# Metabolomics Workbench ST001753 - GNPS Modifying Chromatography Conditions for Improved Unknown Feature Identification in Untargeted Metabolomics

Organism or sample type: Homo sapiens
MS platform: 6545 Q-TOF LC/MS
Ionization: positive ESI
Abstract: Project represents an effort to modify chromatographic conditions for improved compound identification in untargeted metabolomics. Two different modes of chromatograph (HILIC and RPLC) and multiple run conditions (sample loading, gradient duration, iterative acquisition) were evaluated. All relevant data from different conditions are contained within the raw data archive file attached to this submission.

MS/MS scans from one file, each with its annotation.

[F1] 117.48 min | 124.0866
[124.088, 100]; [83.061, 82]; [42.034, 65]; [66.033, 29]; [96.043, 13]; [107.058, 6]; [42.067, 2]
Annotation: Composition C6H10N3+; not identified further.
Peaks:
- 124.088 C6H10N3+ precursor
- 83.061 C4H7N2+
- 66.033 C4H4N+
- 42.034 C2H4N+

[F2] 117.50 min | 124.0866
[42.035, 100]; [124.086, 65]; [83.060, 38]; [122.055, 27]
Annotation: Composition C6H10N3+; not identified further.
Peaks:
- 124.086 C6H10N3+ precursor
- 83.060 C4H7N2+
- 42.035 C2H4N+

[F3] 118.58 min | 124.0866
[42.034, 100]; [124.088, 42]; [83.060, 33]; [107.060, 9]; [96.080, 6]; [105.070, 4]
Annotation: Composition C6H10N3+; not identified further.
Peaks:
- 124.088 C6H10N3+ precursor
- 107.060 C6H7N2+
- 83.060 C4H7N2+
- 42.034 C2H4N+

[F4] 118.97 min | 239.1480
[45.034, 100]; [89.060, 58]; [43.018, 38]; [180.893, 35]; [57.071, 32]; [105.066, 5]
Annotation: C10H23O6+; most likely C10H22O6 as [M+H]+. No structure assigned.
Peaks:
- 89.060 C4H9O2+
- 57.071 C4H9+
- 45.034 C2H5O+
- 43.018 C2H3O+
Structure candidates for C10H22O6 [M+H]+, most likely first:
- pentaethylene glycol, OCCOCCOCCOCCOCCO, p=0.50
- none of these, p=0.50

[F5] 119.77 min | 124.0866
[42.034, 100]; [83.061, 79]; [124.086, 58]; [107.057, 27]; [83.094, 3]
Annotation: Composition C6H10N3+; not identified further.
Peaks:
- 124.086 C6H10N3+ precursor
- 83.061 C4H7N2+
- 42.034 C2H4N+

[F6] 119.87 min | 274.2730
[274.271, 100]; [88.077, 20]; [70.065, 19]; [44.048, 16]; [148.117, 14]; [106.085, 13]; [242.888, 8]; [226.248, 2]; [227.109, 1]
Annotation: Unknown.

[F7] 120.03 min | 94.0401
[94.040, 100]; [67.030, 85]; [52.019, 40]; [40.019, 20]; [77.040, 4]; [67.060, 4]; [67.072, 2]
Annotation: C4H4N3+; most likely C4H3N3 as [M+H]+. No structure assigned.
Peaks:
- 94.040 C4H4N3+ precursor
- 67.030 C3H3N2+
- 52.019 C3H2N+
- 40.019 C2H2N+
Structure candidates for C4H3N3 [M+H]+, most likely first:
- 1H-imidazole-5-carbonitrile, N#Cc1cnc[nH]1, p=0.08
- 2-(aminomethylidene)propanedinitrile, N#CC(C#N)=CN, p=0.07
- none of these, p=0.85

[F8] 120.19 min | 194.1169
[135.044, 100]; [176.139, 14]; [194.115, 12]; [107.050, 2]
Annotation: Composition C11H16NO2+; not identified further.
Peaks:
- 135.044 C8H7O2+

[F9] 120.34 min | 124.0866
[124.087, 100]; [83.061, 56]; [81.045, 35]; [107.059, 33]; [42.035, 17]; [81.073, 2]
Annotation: Composition C6H10N3+; not identified further.
Peaks:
- 124.087 C6H10N3+ precursor
- 83.061 C4H7N2+
- 81.045 C4H5N2+

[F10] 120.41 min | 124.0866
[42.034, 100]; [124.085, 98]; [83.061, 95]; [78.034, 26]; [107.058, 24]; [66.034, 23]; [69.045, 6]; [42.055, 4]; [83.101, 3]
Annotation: Composition C6H10N3+; not identified further.
Peaks:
- 124.085 C6H10N3+ precursor
- 83.061 C4H7N2+
- 78.034 C5H4N+
- 69.045 C3H5N2+
- 66.034 C4H4N+
- 42.034 C2H4N+

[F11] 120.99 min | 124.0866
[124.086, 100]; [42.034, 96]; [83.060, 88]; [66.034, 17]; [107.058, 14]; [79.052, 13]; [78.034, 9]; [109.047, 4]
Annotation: Composition C6H10N3+; not identified further.
Peaks:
- 124.086 C6H10N3+ precursor
- 83.060 C4H7N2+
- 78.034 C5H4N+
- 66.034 C4H4N+
- 42.034 C2H4N+

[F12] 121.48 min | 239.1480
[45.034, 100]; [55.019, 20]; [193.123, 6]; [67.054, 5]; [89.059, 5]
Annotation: C10H23O6+; most likely C10H22O6 as [M+H]+. No structure assigned.
Peaks:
- 89.059 C4H9O2+
- 67.054 C5H7+
- 55.019 C3H3O+
- 45.034 C2H5O+
Structure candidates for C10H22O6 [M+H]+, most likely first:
- pentaethylene glycol, OCCOCCOCCOCCOCCO, p=0.49
- none of these, p=0.51

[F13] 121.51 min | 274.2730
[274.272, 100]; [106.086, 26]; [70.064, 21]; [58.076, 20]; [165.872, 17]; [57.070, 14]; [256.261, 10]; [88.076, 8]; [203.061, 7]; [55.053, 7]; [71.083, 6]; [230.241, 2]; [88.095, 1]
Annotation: C16H36NO2+; most likely C16H35NO2 as [M+H]+. No structure assigned.
Peaks:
- 274.272 C16H36NO2+ precursor
- 106.086 C4H12NO2+
- 88.076 C4H10NO+
- 70.064 C4H8N+
- 57.070 C4H9+
- 55.053 C4H7+
Structure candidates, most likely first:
- Lauryldiethanolamine, CCCCCCCCCCCCN(CCO)CCO as [M+H]+, p=0.39
- Palmitic acid, CCCCCCCCCCCCCCCC(=O)O as [M+NH4]+, p=0.08
- none of these, p=0.53

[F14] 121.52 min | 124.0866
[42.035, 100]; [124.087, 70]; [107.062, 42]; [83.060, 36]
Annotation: Composition C6H10N3+; not identified further.
Peaks:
- 124.087 C6H10N3+ precursor
- 83.060 C4H7N2+
- 42.035 C2H4N+

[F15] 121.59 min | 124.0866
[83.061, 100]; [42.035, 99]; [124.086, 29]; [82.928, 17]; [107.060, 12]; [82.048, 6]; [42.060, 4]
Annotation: Composition C6H10N3+; not identified further.
Peaks:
- 124.086 C6H10N3+ precursor
- 107.060 C6H7N2+
- 83.061 C4H7N2+
- 42.035 C2H4N+

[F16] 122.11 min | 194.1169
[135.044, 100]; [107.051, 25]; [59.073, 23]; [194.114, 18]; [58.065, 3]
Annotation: C11H16NO2+; most likely C11H15NO2 as [M+H]+. No structure assigned.
Peaks:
- 135.044 C8H7O2+
Structure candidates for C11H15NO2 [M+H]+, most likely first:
- Butyl 4-aminobenzoate, CCCCOC(=O)c1ccc(N)cc1, p=0.36
- pentyl pyridine-4-carboxylate, CCCCCOC(=O)c1ccncc1, p=0.11
- none of these, p=0.53

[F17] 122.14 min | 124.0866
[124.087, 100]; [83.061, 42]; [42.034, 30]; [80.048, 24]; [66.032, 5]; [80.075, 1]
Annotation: Composition C6H10N3+; not identified further.
Peaks:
- 124.087 C6H10N3+ precursor
- 83.061 C4H7N2+
- 42.034 C2H4N+

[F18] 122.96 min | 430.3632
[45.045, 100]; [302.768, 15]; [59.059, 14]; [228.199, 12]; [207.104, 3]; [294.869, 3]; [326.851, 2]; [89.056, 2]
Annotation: No annotation.

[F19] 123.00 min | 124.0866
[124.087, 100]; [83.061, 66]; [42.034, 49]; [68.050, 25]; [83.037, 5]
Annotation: Composition C6H10N3+; not identified further. Class: Organonitrogen compounds.
Peaks:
- 124.087 C6H10N3+ precursor
- 83.061 C4H7N2+
- 68.050 C4H6N+
- 42.034 C2H4N+

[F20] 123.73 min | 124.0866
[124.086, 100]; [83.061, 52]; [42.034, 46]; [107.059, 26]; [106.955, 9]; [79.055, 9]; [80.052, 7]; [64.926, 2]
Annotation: Composition C6H10N3+; not identified further.
Peaks:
- 124.086 C6H10N3+ precursor
- 83.061 C4H7N2+
- 42.034 C2H4N+

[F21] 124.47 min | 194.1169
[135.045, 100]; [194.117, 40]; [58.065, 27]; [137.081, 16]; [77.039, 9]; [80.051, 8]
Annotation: C11H16NO2+; most likely C11H15NO2 as [M+H]+. No structure assigned.
Peaks:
- 194.117 C11H16NO2+ precursor
- 135.045 C8H7O2+
- 77.039 C6H5+
- 58.065 C3H8N+
Structure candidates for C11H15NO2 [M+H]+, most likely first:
- pentyl pyridine-4-carboxylate, CCCCCOC(=O)c1ccncc1, p=0.26
- 1,3-Benzodioxolylbutanamine, CCC(N)Cc1ccc2c(c1)OCO2, p=0.04
- none of these, p=0.70

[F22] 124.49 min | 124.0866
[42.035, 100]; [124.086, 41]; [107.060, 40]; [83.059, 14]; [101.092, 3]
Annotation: C6H10N3+; most likely C6H9N3 as [M+H]+. No structure assigned.
Peaks:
- 124.086 C6H10N3+ precursor
- 107.060 C6H7N2+
- 83.059 C4H7N2+
- 42.035 C2H4N+
Structure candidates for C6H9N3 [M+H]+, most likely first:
- 2,4,6-trimethyl-1,3,5-triazine, Cc1nc(C)nc(C)n1, p=0.15
- Cyanomethine, Cc1cc(N)nc(C)n1, p=0.09
- 2,5-dimethylpyrimidin-4-amine, Cc1ncc(C)c(N)n1, p=0.03
- none of these, p=0.73

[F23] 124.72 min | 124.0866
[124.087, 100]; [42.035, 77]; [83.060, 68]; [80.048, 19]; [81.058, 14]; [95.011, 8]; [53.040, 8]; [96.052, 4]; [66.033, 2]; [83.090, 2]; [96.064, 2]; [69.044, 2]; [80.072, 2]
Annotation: Composition C6H10N3+; not identified further.
Peaks:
- 124.087 C6H10N3+ precursor
- 83.060 C4H7N2+
- 42.035 C2H4N+

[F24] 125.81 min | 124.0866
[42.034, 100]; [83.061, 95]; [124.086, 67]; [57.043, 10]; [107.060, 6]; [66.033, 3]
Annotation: Composition C6H10N3+; not identified further.
Peaks:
- 124.086 C6H10N3+ precursor
- 107.060 C6H7N2+
- 83.061 C4H7N2+
- 42.034 C2H4N+

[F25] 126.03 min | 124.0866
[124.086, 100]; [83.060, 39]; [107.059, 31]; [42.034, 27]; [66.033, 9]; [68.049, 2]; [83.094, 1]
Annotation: Composition C6H10N3+; not identified further.
Peaks:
- 124.086 C6H10N3+ precursor
- 83.060 C4H7N2+
- 68.049 C4H6N+
- 66.033 C4H4N+
- 42.034 C2H4N+

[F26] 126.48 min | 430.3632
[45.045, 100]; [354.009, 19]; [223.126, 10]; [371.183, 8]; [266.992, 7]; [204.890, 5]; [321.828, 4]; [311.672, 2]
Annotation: Not annotated.

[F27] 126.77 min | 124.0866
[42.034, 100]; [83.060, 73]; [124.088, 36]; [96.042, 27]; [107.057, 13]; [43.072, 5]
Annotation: Composition C6H10N3+; not identified further.
Peaks:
- 124.088 C6H10N3+ precursor
- 83.060 C4H7N2+
- 42.034 C2H4N+

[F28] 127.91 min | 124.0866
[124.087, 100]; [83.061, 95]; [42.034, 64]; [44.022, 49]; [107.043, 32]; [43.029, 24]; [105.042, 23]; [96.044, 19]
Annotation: Composition C6H10N3+; not identified further. Class: Organonitrogen compounds.
Peaks:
- 124.087 C6H10N3+ precursor
- 83.061 C4H7N2+
- 42.034 C2H4N+

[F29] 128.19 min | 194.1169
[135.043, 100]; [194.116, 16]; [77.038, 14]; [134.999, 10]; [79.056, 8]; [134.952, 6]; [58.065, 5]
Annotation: Composition C11H16NO2+; not identified further.
Peaks:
- 194.116 C11H16NO2+ precursor
- 135.043 C8H7O2+
- 77.038 C6H5+
- 58.065 C3H8N+

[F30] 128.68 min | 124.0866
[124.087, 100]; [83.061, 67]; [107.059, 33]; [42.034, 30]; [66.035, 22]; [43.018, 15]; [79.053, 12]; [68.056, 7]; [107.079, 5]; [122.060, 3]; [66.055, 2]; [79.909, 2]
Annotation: Composition C6H10N3+; not identified further.
Peaks:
- 124.087 C6H10N3+ precursor
- 83.061 C4H7N2+
- 66.035 C4H4N+
- 42.034 C2H4N+

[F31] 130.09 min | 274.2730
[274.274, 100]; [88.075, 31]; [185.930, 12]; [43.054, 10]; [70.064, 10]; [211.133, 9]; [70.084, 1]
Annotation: Composition C16H36NO2+; not identified further.
Peaks:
- 274.274 C16H36NO2+ precursor
- 88.075 C4H10NO+
- 43.054 C3H7+
Structure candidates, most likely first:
- Palmitic acid, CCCCCCCCCCCCCCCC(=O)O as [M+NH4]+, p=0.30
- Lauryldiethanolamine, CCCCCCCCCCCCN(CCO)CCO as [M+H]+, p=0.15
- none of these, p=0.55

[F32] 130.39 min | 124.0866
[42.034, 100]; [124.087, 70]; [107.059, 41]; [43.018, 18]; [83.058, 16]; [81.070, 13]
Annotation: Composition C6H10N3+; not identified further.
Peaks:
- 124.087 C6H10N3+ precursor
- 107.059 C6H7N2+
- 42.034 C2H4N+

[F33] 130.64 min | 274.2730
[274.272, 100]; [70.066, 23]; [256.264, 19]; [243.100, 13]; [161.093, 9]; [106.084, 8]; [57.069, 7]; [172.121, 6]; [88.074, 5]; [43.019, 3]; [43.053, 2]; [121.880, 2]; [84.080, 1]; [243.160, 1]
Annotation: C16H36NO2+; most likely C16H35NO2 as [M+H]+. No structure assigned.
Peaks:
- 274.272 C16H36NO2+ precursor
- 256.264 C16H34NO+
- 84.080 C5H10N+
- 70.066 C4H8N+
- 57.069 C4H9+
Structure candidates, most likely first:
- Lauryldiethanolamine, CCCCCCCCCCCCN(CCO)CCO as [M+H]+, p=0.39
- Palmitic acid, CCCCCCCCCCCCCCCC(=O)O as [M+NH4]+, p=0.07
- Ethyl myristate, CCCCCCCCCCCCCC(=O)OCC as [M+NH4]+, p=0.03
- none of these, p=0.51
